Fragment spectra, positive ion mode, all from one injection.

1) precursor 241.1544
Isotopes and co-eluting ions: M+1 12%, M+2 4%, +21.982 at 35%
70.0650 [100] "C4H8N+"
72.0808 [6] "C4H10N+"
82.0650 [4] "C5H8N+"
86.0964 [2]
88.0392 [2]
159.0447 [2]
195.1497 [3]
241.1541 [3] "precursor"
Likely formula C12H20N2O3 ([M+H]+, ion C12H21N2O3+). Class: Carboxylic acids and derivatives. RT 1.3 min. Energy setting: 50.
Chance of each structure for C12H20N2O3 [M+H]+: O=C(NC1(C(=O)O)CCCCC1)C1CCCN1 0.41; not listed 0.59

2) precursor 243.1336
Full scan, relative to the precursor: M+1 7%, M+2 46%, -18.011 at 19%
69.0699 [10] "C5H9+"
84.0443 [97] "C4H6NO+"
84.0806 [33] "C5H10N+"
86.0962 [100] "C5H12N+"
98.0602 [11] "C5H8NO+"
98.0965 [22] "C6H12N+"
132.1019 [16] "C6H14NO2+"
141.1027 [10] "C7H13N2O+"
197.1285 [12] "C10H17N2O2+"
226.1629 [17]
Composition C11H19N2O4+; not identified further. Class: Carboxylic acids and derivatives. RT 1.3 min. Energy setting: 50.

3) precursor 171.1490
55.0543 [17] "C4H7+"
70.0649 [4] "C4H8N+"
72.0440 [4]
72.0807 [100] "C4H10N+"
Composition C9H19N2O+; not identified further. Class: Carboxylic acids and derivatives. RT 1.3 min. Energy setting: 50.
Chance of each structure for C9H18N2O [M+H]+: CC(C)C(N)C(=O)N1CCCC1 0.10; not listed 0.90

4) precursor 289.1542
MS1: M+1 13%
70.0650 [100] "C4H8N+"
99.0229 [5]
120.0809 [14] "C8H10N+"
146.0961 [48] "C10H12N+"
158.0602 [16] "C10H8NO+"
192.1022 [45] "C11H14NO2+"
289.1562 [6] "precursor"
Likely formula C16H20N2O3 ([M+H]+, ion C16H21N2O3+). Class: Carboxylic acids and derivatives. RT 1.3 min. Energy setting: 50.

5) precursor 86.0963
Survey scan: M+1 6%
41.0385 [14] "C3H5+"
42.0337 [3] "C2H4N+"
43.0541 [13] "C3H7+"
44.0494 [48] "C2H6N+"
57.0572 [4]
58.0650 [2] "C3H8N+"
69.0333 [2]
69.0698 [20] "C5H9+"
86.0963 [100] "precursor"
Composition C5H12N+; not identified further. May be an in-source fragment. RT 1.3 min. Energy setting: 50.

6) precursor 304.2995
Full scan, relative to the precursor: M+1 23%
58.0650 [36] "C3H8N+"
91.0541 [100] "C7H7+"
212.2374 [21] "C14H30N+"
304.2999 [30] "precursor"
Composition C21H38N+; not identified further. Class: Benzene and substituted derivatives. RT 1.3 min. Energy setting: 50.

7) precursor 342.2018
70.0650 [100] "C4H8N+"
86.0963 [18] "C5H12N+"
183.1491 [17] "C10H19N2O+"
Likely formula C16H27N3O5 ([M+H]+, ion C16H28N3O5+). RT 1.3 min. Energy setting: 50.

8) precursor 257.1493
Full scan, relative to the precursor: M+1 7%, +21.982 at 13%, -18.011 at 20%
70.0651 [46] "C4H8N+"
84.0807 [17] "C5H10N+"
98.0600 [45] "C5H8NO+"
98.0963 [100] "C6H12N+"
112.0756 [22] "C6H10NO+"
Likely formula C12H20N2O4 ([M+H]+, ion C12H21N2O4+). Class: Carboxylic acids and derivatives. RT 1.3 min. Energy setting: 50.
Chance of each structure for C12H20N2O4 [M+H]+: CCC(C)C(NC(=O)CN1CCCC1=O)C(=O)O 0.10; CC(C)CC(NC(=O)C1CCCN1C=O)C(=O)O (in silico) 0.06; CCC(C)C(NC(=O)C1CCCN1C=O)C(=O)O (in silico) 0.05; CC(C)CC(NC(=O)CN1CCCC1=O)C(=O)O 0.03; not listed 0.76

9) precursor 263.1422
56.0495 [21] "C3H6N+"
61.0105 [16] "C2H5S+"
70.0650 [100] "C4H8N+"
86.0964 [20] "C5H12N+"
104.0529 [14] "C4H10NS+"
116.0707 [18] "C5H10NO2+"
120.0807 [33] "C8H10N+"
Likely formula C11H22N2O3S ([M+H]+, ion C11H23N2O3S+). Class: Carboxylic acids and derivatives. RT 1.4 min. Energy setting: 50.
Chance of each structure for C11H22N2O3S [M+H]+: methionylisoleucine, CCC(C)C(NC(=O)C(N)CCSC)C(=O)O 0.42; not listed 0.58

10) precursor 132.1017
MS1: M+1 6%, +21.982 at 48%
41.0386 [9] "C3H5+"
44.0493 [12] "C2H6N+"
56.0495 [14] "C3H6N+"
57.0334 [47] "C3H5O+"
58.0286 [14] "C2H4NO+"
68.0496 [8] "C4H6N+"
69.0698 [6] "C5H9+"
84.0442 [9] "C4H6NO+"
86.0599 [8] "C4H8NO+"
86.0963 [100] "C5H12N+"
Composition C6H14NO2+; not identified further. RT 1.3 min. Energy setting: 50.

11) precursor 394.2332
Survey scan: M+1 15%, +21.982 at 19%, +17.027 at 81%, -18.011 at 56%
68.9026 [18]
72.0808 [75] "C4H10N+"
86.0965 [44] "C5H12N+"
134.8618 [17]
136.0748 [100] "C8H10NO+"
Composition C20H32N3O5+; not identified further. RT 1.3 min. Energy setting: 50.
Chance of each structure for C20H31N3O5 [M+H]+: Ile-Tyr-Val, CCC(C)C(N)C(=O)NC(Cc1ccc(O)cc1)C(=O)NC(C(=O)O)C(C)C 0.03; Tyr-Val-Leu, CC(C)CC(NC(=O)C(NC(=O)C(N)Cc1ccc(O)cc1)C(C)C)C(=O)O 0.03; Val-Ile-Tyr, CCC(C)C(NC(=O)C(N)C(C)C)C(=O)NC(Cc1ccc(O)cc1)C(=O)O 0.03; Val-Tyr-Ile, CCC(C)C(NC(=O)C(Cc1ccc(O)cc1)NC(=O)C(N)C(C)C)C(=O)O 0.03; not listed 0.88

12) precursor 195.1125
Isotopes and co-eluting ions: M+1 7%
45.0335 [3]
53.0457 [2]
57.0066 [3]
70.0650 [100] "C4H8N+"
98.0599 [47] "C5H8NO+"
125.0713 [11] "C6H9N2O+"
141.9471 [3]
166.8365 [3]
169.2190 [2]
195.1127 [47] "precursor"
Composition C10H15N2O2+; not identified further. Class: Carboxylic acids and derivatives. RT 1.3 min. Energy setting: 50.

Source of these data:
Sample origin: Escherichia coli
Instrument: Thermo Orbitrap Exploris 240
Run details: material: culture supernatant; strain: clinical isolate; dose: 4x MIC; time: 0 h
Data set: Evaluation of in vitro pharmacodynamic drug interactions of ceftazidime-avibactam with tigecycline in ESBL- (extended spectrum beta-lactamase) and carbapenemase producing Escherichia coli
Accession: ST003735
